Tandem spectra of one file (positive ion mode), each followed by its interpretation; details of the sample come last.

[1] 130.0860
>70%	84.0811 [C5H10N+ loss of CH2O2]
30-70%	57.0704 [C4H9+ loss of C2H3NO2], 71.0130 [C3H3O2+ loss of C3H9N], 74.0966 [C4H12N+ loss of C2O2], 87.0042, 88.0399 [C3H6NO2+ loss of C3H6], 88.0544, 91.9514
What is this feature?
Likely formula C6H11NO2 ([M+H]+, ion C6H12NO2+). Class: Carboxylic acids and derivatives. (p = 0.92). Eluted at 27.0 min. Energy setting: 53.
Structure candidates for C6H11NO2 [M+H]+, most likely first: Pipecolic acid, O=C(O)C1CCCCN1, p=0.16; 2-iminohexanoic acid, CCCCC(=N)C(=O)O, p=0.04; not listed, p=0.80

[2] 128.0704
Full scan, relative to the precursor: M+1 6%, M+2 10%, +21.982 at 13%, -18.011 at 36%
>70%	82.0654 [C5H8N+ loss of CH2O2], 128.0704 [precursor]
30-70%	53.9009, 58.0293 [C2H4NO+ loss of C4H6O]
Annotation?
The ion is C6H10NO2+. (p = 0.98). Eluted at 27.0 min. Energy setting: 53.
Structure candidates for C6H9NO2 [M+H]+, most likely first: 2,3,4,5-tetrahydropyridine-2-carboxylic acid, O=C(O)C1CCCC=N1, p=0.22; 4-Methylene-proline, C=C1CNC(C(=O)O)C1, p=0.07; 6-hydroxy-3-azabicyclo[3.1.0]hexane-3-carbaldehyde, O=CN1CC2C(O)C2C1, p=0.03; not listed, p=0.68

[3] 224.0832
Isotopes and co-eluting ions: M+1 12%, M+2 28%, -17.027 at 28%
>70%	125.0157 [C7H6Cl+ loss of C5H9NO]
10-30%	56.9427, 72.9374, 89.0389 [C7H5+], 113.9643, 128.0625 [C10H8+•], 207.0574 [C12H12ClO+ loss of NH3]
<10%	90.9479, 115.0547 [C9H7+], 116.0626, 129.0701 [C10H9+ loss of C2H6ClNO], 131.9747, 179.0627 [C11H12Cl+ loss of CH3NO], 224.0839 [precursor]
Which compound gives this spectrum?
The ion is C12H15ClNO+. Class: Benzene and substituted derivatives. (p = 1.00). Eluted at 27.1 min. Energy setting: 53.

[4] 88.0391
>70%	71.0130 [C3H3O2+ loss of NH3]
30-70%	70.0654
10-30%	88.0396 [precursor]
<10%	58.0657, 61.0206
Best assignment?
The ion is C3H6NO2+. (p = 1.00). Eluted at 27.2 min. Energy setting: 53.

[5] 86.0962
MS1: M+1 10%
>70%	71.0732, 86.0966 [precursor]
10-30%	56.0500 [C3H6N+ loss of C2H6], 58.0655 [C3H8N+ loss of C2H4]
<10%	57.0577, 70.0448, 74.8891
Which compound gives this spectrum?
The ion is C5H12N+. Class: Organonitrogen compounds. (p = 1.00). Eluted at 27.2 min. Energy setting: 53.

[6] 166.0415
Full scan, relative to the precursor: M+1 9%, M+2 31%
>70%	125.0157 [C7H6Cl+ loss of C2H3N]
10-30%	89.0388 [C7H5+ loss of C2H4ClN], 90.0466 [C7H6+•], 98.9998 [C5H4Cl+ loss of C4H5N]
<10%	60.9255, 63.0232 [C5H3+], 95.0808, 115.9841, 151.8743
Identity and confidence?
The ion is C9H9ClN+. Class: Benzene and substituted derivatives. (p = 0.99). Eluted at 27.2 min. Energy setting: 53.

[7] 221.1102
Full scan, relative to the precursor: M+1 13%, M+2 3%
>70%	221.1111 [precursor]
30-70%	90.0375 [C3H8NS+]
10-30%	71.9906 [C2H2NS+], 110.1310, 156.9465, 186.1268
What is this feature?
[M+H]+ of C12H16N2S: Xylazine, Cc1cccc(C)c1NC1=NCCCS1. Class: Benzene and substituted derivatives. (p = 0.96). Eluted at 27.3 min. Energy setting: 53.
Structure candidates for C12H16N2S [M+H]+, most likely first: Xylazine, Cc1cccc(C)c1NC1=NCCCS1, p=0.96; not listed, p=0.04

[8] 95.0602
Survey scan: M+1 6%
>70%	54.0343 [C3H4N+ loss of C2H3N]
30-70%	55.0377, 79.0419 [C5H5N+•], 91.9507
Identity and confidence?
The ion is C5H7N2+. (p = 0.97). Eluted at 27.3 min. Energy setting: 53.

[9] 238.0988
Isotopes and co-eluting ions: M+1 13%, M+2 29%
>70%	125.0157 [C7H6Cl+ chlorobenzyl]
10-30%	89.0388 [C7H5+], 128.0624 [C10H8+•], 238.1000 [precursor]
<10%	98.9999 [C5H4Cl+], 115.0545 [C9H7+], 116.0624, 129.0702 [C10H9+], 152.0269 [C8H7ClN+ loss of C5H10O], 153.0700, 163.0312 [C10H8Cl+ loss of C3H9NO], 179.0623, 207.0575, 220.0892
Best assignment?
Neutral formula C13H16ClNO ([M+H]+); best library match Ketamine, SMILES CNC1(c2ccccc2Cl)CCCCC1=O. (Benzenoids / Benzene and substituted derivatives). Eluted at 27.3 min. Energy setting: 53.

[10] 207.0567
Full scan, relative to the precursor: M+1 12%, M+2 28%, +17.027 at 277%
>70%	125.0157 [C7H6Cl+ loss of C5H6O]
10-30%	89.0388 [C7H5+], 102.0467 [C8H6+•], 115.0547 [C9H7+ loss of C3H5ClO], 116.0623 [C9H8+•], 128.0627 [C10H8+•], 179.0626 [C11H12Cl+ loss of CO], 207.0578 [precursor]
<10%	67.0547 [C5H7+], 95.0497 [C6H7O+], 103.0548 [C8H7+], 129.0696 [C10H9+ loss of C2H3ClO], 135.0201, 165.0105 [C9H6ClO+ loss of C3H6]
Annotation?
The ion is C12H12ClO+. (p = 0.99). Eluted at 27.3 min. Energy setting: 53.

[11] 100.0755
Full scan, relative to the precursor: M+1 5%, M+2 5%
>70%	60.0448 [C2H6NO+ loss of C3H4]
30-70%	58.0292 [C2H4NO+ loss of C3H6]
10-30%	59.0324, 61.0400, 70.0371, 97.0929
Annotation?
The ion is C5H10NO+. (p = 1.00). Eluted at 27.3 min. Energy setting: 53.

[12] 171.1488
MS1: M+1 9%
>70%	72.0447 [C3H6NO+ loss of C6H13N]
30-70%	55.0548 [C4H7+]
10-30%	91.9510, 140.9445
Annotation?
The ion is C9H19N2O+. (p = 0.99). Eluted at 27.3 min. Energy setting: 53.

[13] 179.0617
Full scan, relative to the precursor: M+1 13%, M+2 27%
>70%	125.0157 [C7H6Cl+ loss of C4H6]
10-30%	64.0692, 89.0388 [C7H5+ loss of C4H7Cl], 91.9497, 112.0130, 179.0638 [precursor]
What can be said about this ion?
The ion is C11H12Cl+. May be an in-source fragment. (p = 0.92). Eluted at 27.4 min. Energy setting: 53.

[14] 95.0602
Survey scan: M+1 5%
>70%	54.0344 [C3H4N+ loss of C2H3N]
<10%	55.0423, 95.0608 [precursor]
Identity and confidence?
The ion is C5H7N2+. (p = 0.96). Eluted at 27.4 min. Energy setting: 53.

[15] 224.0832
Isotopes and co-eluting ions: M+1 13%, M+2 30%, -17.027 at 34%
>70%	125.0157 [C7H6Cl+ loss of C5H9NO]
30-70%	56.9427, 72.9374
10-30%	113.9640, 131.9748, 179.0634 [C11H12Cl+ loss of CH3NO], 207.0577 [C12H12ClO+ loss of NH3]
<10%	89.0387 [C7H5+], 90.9478, 115.0547 [C9H7+], 128.0624, 153.0701, 159.9698, 224.0837 [precursor]
Identity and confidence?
The ion is C12H15ClNO+. Class: Benzene and substituted derivatives. (p = 1.00). Eluted at 27.5 min. Energy setting: 53.

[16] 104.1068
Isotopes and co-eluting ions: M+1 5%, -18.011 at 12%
>70%	60.0812 [C3H10N+ loss of C2H4O], 104.1073 [precursor]
30-70%	58.0656 [C3H8N+ loss of C2H6O]
<10%	59.0734
Annotation?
The ion is C5H14NO+. Class: Organonitrogen compounds. (p = 1.00). Eluted at 27.5 min. Energy setting: 53.

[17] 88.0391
>70%	71.0130 [C3H3O2+ loss of NH3]
30-70%	70.0655
10-30%	88.0395 [precursor]
<10%	70.0292 [C3H4NO+ loss of H2O], 75.9646
Annotation?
The ion is C3H6NO2+. (p = 1.00). Eluted at 27.5 min. Energy setting: 53.

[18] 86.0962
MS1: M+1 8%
>70%	71.0732, 86.0967 [precursor]
30-70%	56.0500 [C3H6N+ loss of C2H6]
10-30%	58.0656 [C3H8N+ loss of C2H4]
<10%	56.9261, 57.0574
Annotation?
The ion is C5H12N+. Class: Organonitrogen compounds. (p = 1.00). Eluted at 27.6 min. Energy setting: 53.

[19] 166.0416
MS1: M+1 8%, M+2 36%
>70%	125.0157 [C7H6Cl+ loss of C2H3N]
10-30%	89.0390 [C7H5+ loss of C2H4ClN], 99.0001 [C5H4Cl+ loss of C4H5N]
<10%	90.0468, 128.8331
Annotation?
The ion is C9H9ClN+. Class: Benzene and substituted derivatives. (p = 0.99). Eluted at 27.6 min. Energy setting: 53.

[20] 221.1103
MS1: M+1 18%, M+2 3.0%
>70%	221.1109 [precursor]
30-70%	90.0374 [C3H8NS+]
10-30%	67.9925, 71.9903 [C2H2NS+], 210.0136
Annotation?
[M+H]+ of C12H16N2S: Xylazine, Cc1cccc(C)c1NC1=NCCCS1. Class: Benzene and substituted derivatives. (p = 0.93). Eluted at 27.7 min. Energy setting: 53.
Structure candidates for C12H16N2S [M+H]+, most likely first: Xylazine, Cc1cccc(C)c1NC1=NCCCS1, p=0.93; not listed, p=0.07

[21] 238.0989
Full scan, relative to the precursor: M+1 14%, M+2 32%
>70%	125.0157 [C7H6Cl+ chlorobenzyl]
10-30%	238.0999 [precursor]
<10%	89.0388 [C7H5+], 99.0001 [C5H4Cl+], 115.0546 [C9H7+], 116.0623, 128.0624, 129.0702 [C10H9+], 152.0262 [C8H7ClN+ loss of C5H10O], 153.0704, 163.0314 [C10H8Cl+ loss of C3H9NO], 179.0627, 207.0580, 220.0891
Identity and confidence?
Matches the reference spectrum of Ketamine. Formula C13H16ClNO, ion [M+H]+, structure CNC1(c2ccccc2Cl)CCCCC1=O. Class: Benzenoids / Benzene and substituted derivatives. Eluted at 27.7 min. Energy setting: 53.

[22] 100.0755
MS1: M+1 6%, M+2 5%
>70%	60.0449 [C2H6NO+ loss of C3H4]
10-30%	58.0292 [C2H4NO+ loss of C3H6], 61.0402
<10%	59.0327, 70.0372, 76.9303, 82.9092
Best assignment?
The ion is C5H10NO+. (p = 1.00). Eluted at 27.7 min. Energy setting: 53.

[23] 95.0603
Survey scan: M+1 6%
>70%	54.0344 [C3H4N+ loss of C2H3N]
<10%	55.0422
Best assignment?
The ion is C5H7N2+. (p = 1.00). Eluted at 27.8 min. Energy setting: 53.

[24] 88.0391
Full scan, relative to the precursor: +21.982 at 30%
>70%	71.0130 [C3H3O2+ loss of NH3]
10-30%	70.0654, 88.0394 [precursor]
<10%	58.0655, 70.0290 [C3H4NO+ loss of H2O]
Best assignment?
The ion is C3H6NO2+. (p = 1.00). Eluted at 27.9 min. Energy setting: 53.

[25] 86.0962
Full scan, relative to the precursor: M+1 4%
>70%	71.0732, 86.0967 [precursor]
10-30%	56.0500 [C3H6N+ loss of C2H6], 58.0656 [C3H8N+ loss of C2H4]
Which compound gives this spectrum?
The ion is C5H12N+. Class: Organonitrogen compounds. (p = 1.00). Eluted at 28.0 min. Energy setting: 53.

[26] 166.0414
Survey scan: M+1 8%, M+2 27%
>70%	125.0157 [C7H6Cl+ loss of C2H3N]
30-70%	89.0388 [C7H5+ loss of C2H4ClN]
10-30%	90.0470 [C7H6+•], 99.0001 [C5H4Cl+ loss of C4H5N]
<10%	56.9656, 73.0750, 75.9934, 76.0954, 115.8869
Annotation?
The ion is C9H9ClN+. Class: Benzene and substituted derivatives. (p = 0.99). Eluted at 28.0 min. Energy setting: 53.

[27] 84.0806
>70%	56.0499 [C3H6N+ loss of C2H4], 84.0811 [precursor]
30-70%	74.0969
What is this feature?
The ion is C5H10N+. (p = 1.00). Eluted at 28.0 min. Energy setting: 53.
Structure candidates for C5H11NO [M+H-H2O]+, most likely first: N-Butylformamide, CCCCNC=O, p=0.17; Diethylformamide, CCN(C=O)CC, p=0.03; not listed, p=0.80

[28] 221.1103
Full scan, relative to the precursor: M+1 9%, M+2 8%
>70%	221.1113 [precursor]
30-70%	90.0376 [C3H8NS+]
10-30%	71.9905 [C2H2NS+], 147.0918 [C9H11N2+ loss of C3H6S], 164.0534 [C9H10NS+ loss of C3H7N]
Annotation?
[M+H]+ of C12H16N2S: Xylazine, Cc1cccc(C)c1NC1=NCCCS1, or an isomer much like it. Class: Benzene and substituted derivatives. (p = 0.94). Eluted at 28.0 min. Energy setting: 53.
Structure candidates for C12H16N2S [M+H]+, most likely first: Xylazine, Cc1cccc(C)c1NC1=NCCCS1, p=0.46; not listed, p=0.54

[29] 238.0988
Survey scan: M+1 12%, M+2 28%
>70%	125.0157 [C7H6Cl+ chlorobenzyl]
10-30%	128.0627 [C10H8+•], 238.1000 [precursor]
<10%	67.0545 [C5H7+], 89.0389 [C7H5+], 99.0000 [C5H4Cl+], 115.0546 [C9H7+], 116.0624, 129.0703 [C10H9+], 153.0703, 163.0311 [C10H8Cl+ loss of C3H9NO], 179.0626, 207.0582, 220.0893
Annotation?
Level 2: Ketamine | C13H16ClNO | [M+H]+ | CNC1(c2ccccc2Cl)CCCCC1=O. (Benzenoids > Benzene and substituted derivatives). Eluted at 28.1 min. Energy setting: 53.

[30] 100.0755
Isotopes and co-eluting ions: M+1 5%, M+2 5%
>70%	60.0448 [C2H6NO+ loss of C3H4]
<10%	58.0291 [C2H4NO+ loss of C3H6], 59.0326, 61.0400, 68.9364, 70.0372
Identity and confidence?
The ion is C5H10NO+. (p = 1.00). Eluted at 28.1 min. Energy setting: 53.

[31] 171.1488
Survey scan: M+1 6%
>70%	72.0446 [C3H6NO+ loss of C6H13N]
30-70%	171.1505 [precursor]
10-30%	55.0546 [C4H7+], 60.0237, 89.0714 [C3H9N2O+ loss of C6H10], 103.1135, 155.0550
What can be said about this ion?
Likely formula C9H18N2O ([M+H]+, ion C9H19N2O+). (p = 0.95). Eluted at 28.1 min. Energy setting: 53.
Structure candidates for C9H18N2O [M+H]+, most likely first: 3-Cyclohexyl-1,1-dimethylurea, CN(C)C(=O)NC1CCCCC1, p=0.28; N,N,4,4,6-pentamethyl-5,6-dihydro-1,3-oxazin-2-amine, CC1CC(C)(C)N=C(N(C)C)O1, p=0.04; not listed, p=0.68

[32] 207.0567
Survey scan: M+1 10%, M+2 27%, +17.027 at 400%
>70%	125.0156 [C7H6Cl+ loss of C5H6O]
10-30%	89.0388 [C7H5+], 91.9510, 115.0545 [C9H7+ loss of C3H5ClO], 170.0201, 179.0629 [C11H12Cl+ loss of CO], 207.0565 [precursor]
<10%	108.1101
Best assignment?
The ion is C12H12ClO+. (p = 0.96). Eluted at 28.1 min. Energy setting: 53.

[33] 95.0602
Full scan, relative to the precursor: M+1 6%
>70%	54.0343 [C3H4N+ loss of C2H3N]
<10%	55.0422, 95.0602 [precursor]
Best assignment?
The ion is C5H7N2+. (p = 0.99). Eluted at 28.2 min. Energy setting: 53.

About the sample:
Sample origin: Rattus norvegicus
Acquired on: Thermo Q Exactive Orbitrap
Study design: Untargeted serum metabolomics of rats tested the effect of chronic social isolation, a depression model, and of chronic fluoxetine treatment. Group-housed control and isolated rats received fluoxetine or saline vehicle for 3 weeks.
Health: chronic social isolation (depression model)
Material: serum
Time: 3 weeks treatment
Treatment: vehicle (saline)
Sample metadata: group: Chronic social isolation
Project: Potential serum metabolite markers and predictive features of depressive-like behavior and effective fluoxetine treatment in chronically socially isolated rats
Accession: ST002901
